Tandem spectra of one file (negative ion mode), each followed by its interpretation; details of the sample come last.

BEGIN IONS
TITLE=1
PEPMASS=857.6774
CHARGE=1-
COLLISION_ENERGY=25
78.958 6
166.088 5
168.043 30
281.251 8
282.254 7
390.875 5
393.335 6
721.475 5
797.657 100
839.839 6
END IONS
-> Fragment formulas: 797.657 C46H90N2O6P-, 168.043 C4H11NO4P-. Fragments are those of a sphingomyelin. Mass fits SM 42:2;O2, C47H93N2O6P, as [M+HCOO]-. tR 13.8 min.

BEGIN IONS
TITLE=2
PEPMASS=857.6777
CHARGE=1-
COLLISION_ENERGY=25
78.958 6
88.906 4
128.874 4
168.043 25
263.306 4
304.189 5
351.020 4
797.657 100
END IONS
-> [M+HCOO]- of SM 42:2;O2, C47H93N2O6P (rule-based lipid annotation). tR 13.9 min.

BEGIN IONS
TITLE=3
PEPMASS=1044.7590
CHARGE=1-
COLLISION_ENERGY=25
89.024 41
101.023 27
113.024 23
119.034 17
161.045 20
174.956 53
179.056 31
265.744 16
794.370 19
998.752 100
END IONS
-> Composition C57H106NO15-; not identified further. Class: Sphingolipids. tR 13.8 min.

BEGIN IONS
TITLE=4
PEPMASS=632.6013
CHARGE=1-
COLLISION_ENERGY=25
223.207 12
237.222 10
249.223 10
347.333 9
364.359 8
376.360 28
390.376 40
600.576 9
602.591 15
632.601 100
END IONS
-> Main product ions: 390.376 C26H48NO-, 376.360 C25H46NO-. Composition C41H78NO3-; not identified further. Class: Sphingolipids. tR 13.6 min.

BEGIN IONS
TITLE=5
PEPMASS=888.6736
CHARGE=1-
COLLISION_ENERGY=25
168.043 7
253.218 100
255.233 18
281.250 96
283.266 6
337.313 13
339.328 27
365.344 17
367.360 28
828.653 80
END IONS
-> Peaks explained: 281.250 C18H33O2-, 253.218 C16H29O2-. phosphatidylcholine; PC 40:1; C48H94NO8P; [M+HCOO]-. tR 13.9 min.

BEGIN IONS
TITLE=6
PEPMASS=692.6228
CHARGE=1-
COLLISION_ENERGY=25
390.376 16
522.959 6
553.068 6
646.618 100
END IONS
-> Composition C43H82NO5-; not identified further. Class: Sphingolipids. tR 13.7 min.

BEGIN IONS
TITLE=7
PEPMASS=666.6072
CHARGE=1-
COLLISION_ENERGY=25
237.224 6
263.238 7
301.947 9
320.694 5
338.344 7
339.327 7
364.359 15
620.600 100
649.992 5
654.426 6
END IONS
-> Assigned ions: 620.600 C40H78NO3-, 364.359 C24H46NO-, 339.327 C22H43O2-. Composition C41H80NO5-; not identified further. Class: Sphingolipids. tR 14.0 min.

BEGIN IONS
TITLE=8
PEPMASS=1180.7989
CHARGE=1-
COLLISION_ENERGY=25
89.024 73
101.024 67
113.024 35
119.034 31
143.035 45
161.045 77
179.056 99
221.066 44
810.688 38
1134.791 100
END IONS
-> Assigned ions: 1134.791 C60H112NO18-, 221.066 C8H13O7-, 179.056 C6H11O6-, 161.045 C6H9O5-, 143.035 C6H7O4-, 119.034 C4H7O4-. Composition C61H114NO20-; not identified further. Class: Sphingolipids. tR 13.6 min.

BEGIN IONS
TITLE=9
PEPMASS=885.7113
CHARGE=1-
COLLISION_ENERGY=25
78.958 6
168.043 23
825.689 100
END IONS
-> Level 3: SM 44:2;O2 | C49H97N2O6P | [M+HCOO]-. tR 13.7 min.

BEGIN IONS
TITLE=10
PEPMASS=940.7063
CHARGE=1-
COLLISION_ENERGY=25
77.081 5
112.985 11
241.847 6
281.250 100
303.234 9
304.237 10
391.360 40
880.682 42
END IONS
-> Assigned ions: 880.682 C51H95NO8P-, 391.360 C26H47O2-, 281.250 C18H33O2-. Lipid: PC 18:1_26:2 (C52H98NO8P, [M+HCOO]-). tR 13.9 min.

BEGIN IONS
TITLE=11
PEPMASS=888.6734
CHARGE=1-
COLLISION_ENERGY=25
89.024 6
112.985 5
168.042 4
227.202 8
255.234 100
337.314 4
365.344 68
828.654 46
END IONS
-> [M+HCOO]- of PC 16:0_24:1, C48H94NO8P (rule-based lipid annotation). tR 13.7 min.

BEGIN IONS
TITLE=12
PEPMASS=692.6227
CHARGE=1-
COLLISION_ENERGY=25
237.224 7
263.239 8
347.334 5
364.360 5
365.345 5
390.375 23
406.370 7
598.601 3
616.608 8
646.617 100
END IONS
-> Composition C43H82NO5-; not identified further. Class: Sphingolipids. tR 14.0 min.

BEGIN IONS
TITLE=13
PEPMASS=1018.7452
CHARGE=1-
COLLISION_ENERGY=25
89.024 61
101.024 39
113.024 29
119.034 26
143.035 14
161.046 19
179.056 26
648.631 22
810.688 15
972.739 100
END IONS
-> Composition C55H104NO15-; not identified further. Class: Sphingolipids. tR 13.9 min.

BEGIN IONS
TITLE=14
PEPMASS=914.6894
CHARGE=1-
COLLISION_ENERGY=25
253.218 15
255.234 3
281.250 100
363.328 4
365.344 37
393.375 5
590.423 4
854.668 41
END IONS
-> Level 3: PC 18:1_24:1 | C50H96NO8P | [M+HCOO]-. Chain lengths come from the fragments; sn-positions and double-bond positions are open. tR 13.8 min.

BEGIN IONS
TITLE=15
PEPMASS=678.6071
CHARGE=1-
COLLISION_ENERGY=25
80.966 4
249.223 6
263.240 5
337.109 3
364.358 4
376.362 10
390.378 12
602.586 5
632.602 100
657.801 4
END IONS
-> Composition C42H80NO5-; not identified further. Class: Sphingolipids. tR 13.6 min.

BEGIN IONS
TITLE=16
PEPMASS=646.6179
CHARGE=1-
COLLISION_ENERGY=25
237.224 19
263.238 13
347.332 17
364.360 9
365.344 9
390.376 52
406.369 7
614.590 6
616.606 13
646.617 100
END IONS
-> Composition C42H80NO3-; not identified further. Class: Sphingolipids. tR 13.9 min.

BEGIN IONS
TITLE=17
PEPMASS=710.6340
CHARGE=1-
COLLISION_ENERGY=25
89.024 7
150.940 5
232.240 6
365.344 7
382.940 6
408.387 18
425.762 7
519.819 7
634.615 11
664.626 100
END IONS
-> Composition C43H84NO6-; not identified further. tR 13.6 min.

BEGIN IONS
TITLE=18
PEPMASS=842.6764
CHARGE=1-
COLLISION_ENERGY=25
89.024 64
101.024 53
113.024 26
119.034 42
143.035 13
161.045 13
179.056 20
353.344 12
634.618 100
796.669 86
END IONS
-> Composition C48H92NO10-; not identified further. tR 13.6 min.

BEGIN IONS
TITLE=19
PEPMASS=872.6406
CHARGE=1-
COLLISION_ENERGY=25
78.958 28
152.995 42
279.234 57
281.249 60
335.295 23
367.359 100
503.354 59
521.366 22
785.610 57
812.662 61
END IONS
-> [M-H]- of PS 18:1_24:0, C48H92NO10P (rule-based lipid annotation). tR 13.7 min.

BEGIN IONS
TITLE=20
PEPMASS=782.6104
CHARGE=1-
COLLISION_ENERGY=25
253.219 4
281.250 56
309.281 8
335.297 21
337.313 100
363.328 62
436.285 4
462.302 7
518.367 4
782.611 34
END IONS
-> Peaks explained: 363.328 C24H43O2-, 337.313 C22H41O2-. Likely formula C45H86NO7P ([M-H]-, ion C45H85NO7P-). Class: Glycerophospholipids. tR 13.7 min.

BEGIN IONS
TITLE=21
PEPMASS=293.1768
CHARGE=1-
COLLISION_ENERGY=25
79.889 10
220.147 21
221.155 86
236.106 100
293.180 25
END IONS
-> Likely formula C17H26O4 ([M-H]-, ion C17H25O4-). tR 13.9 min.
Chance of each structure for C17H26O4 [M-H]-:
- CC(C)(C)C1=CC(O)(CCC(=O)O)C=C(C(C)(C)C)C1=O 18%
- CCOC(=O)C1=CC(O)(C(C)(C)C)C(=O)C(C(C)(C)C)=C1 4%
- (3,5-ditert-butyl-4-hydroxyphenyl) 3-hydroxypropanoate, CC(C)(C)c1cc(OC(=O)CCO)cc(C(C)(C)C)c1O 4%
- something else 74%

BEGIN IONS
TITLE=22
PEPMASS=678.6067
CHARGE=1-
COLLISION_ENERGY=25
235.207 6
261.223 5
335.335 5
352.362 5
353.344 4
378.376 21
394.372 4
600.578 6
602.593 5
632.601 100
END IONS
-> Composition C42H80NO5-; not identified further. tR 13.7 min.

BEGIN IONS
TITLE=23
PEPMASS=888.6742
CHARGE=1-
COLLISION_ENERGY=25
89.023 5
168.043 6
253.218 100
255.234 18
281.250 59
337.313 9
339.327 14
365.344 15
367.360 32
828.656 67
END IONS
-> Likely formula C48H94NO8P ([M+HCOO]-, ion C49H95NO10P-). Class: Glycerophospholipids. tR 14.0 min.

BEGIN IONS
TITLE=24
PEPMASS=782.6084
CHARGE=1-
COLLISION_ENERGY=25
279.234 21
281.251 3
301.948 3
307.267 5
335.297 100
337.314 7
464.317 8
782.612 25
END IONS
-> Peaks explained: 335.297 C22H39O2-, 279.234 C18H31O2-. Likely formula C45H86NO7P ([M-H]-, ion C45H85NO7P-). Class: Glycerophospholipids. tR 13.9 min.

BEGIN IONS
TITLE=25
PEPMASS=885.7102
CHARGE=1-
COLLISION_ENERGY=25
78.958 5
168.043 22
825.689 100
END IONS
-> Level 3: SM 44:2;O2 | C49H97N2O6P | [M+HCOO]-. tR 14.0 min.

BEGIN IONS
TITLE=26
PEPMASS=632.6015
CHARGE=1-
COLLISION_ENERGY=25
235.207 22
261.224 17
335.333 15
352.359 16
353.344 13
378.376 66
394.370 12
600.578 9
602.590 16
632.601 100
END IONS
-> Main product ions: 602.590 C40H76NO2-, 378.376 C25H48NO-, 261.224 C18H29O-, 235.207 C16H27O-. Composition C41H78NO3-; not identified further. tR 13.8 min.

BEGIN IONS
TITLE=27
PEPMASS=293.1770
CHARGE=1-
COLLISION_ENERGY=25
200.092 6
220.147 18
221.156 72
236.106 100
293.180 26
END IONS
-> Likely formula C17H26O4 ([M-H]-, ion C17H25O4-). tR 13.8 min.
Chance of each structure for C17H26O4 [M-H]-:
- CC(C)(C)C1=CC(O)(CCC(=O)O)C=C(C(C)(C)C)C1=O 18%
- CCOC(=O)C1=CC(O)(C(C)(C)C)C(=O)C(C(C)(C)C)=C1 4%
- (3,5-ditert-butyl-4-hydroxyphenyl) 3-hydroxypropanoate, CC(C)(C)c1cc(OC(=O)CCO)cc(C(C)(C)C)c1O 4%
- something else 74%

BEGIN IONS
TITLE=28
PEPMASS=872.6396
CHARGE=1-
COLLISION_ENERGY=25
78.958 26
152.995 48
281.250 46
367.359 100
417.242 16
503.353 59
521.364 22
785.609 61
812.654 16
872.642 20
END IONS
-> Lipid: PS 18:1_24:0 (C48H92NO10P, [M-H]-). Chain lengths come from the fragments; sn-positions and double-bond positions are open. tR 13.8 min.

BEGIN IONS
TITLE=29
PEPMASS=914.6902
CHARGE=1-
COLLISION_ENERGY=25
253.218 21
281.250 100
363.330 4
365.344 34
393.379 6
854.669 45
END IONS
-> Fragments: 854.669 C49H93NO8P-, 365.344 C24H45O2-, 281.250 C18H33O2-, 253.218 C16H29O2-. PC 18:1_24:1, C50H96NO8P, [M+HCOO]-; phosphatidylcholine by its class-specific fragments. tR 13.9 min.

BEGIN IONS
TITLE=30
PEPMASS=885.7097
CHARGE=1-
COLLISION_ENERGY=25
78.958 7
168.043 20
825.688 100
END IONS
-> sphingomyelin; SM 44:2;O2; C49H97N2O6P; [M+HCOO]-. tR 13.9 min.

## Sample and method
Organism or sample type: Homo sapiens
MS platform: ABI Sciex 6600 TripleTOF
Strain: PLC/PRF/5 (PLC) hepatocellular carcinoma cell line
Material: Cultured cells
Genotype: wild type
Sample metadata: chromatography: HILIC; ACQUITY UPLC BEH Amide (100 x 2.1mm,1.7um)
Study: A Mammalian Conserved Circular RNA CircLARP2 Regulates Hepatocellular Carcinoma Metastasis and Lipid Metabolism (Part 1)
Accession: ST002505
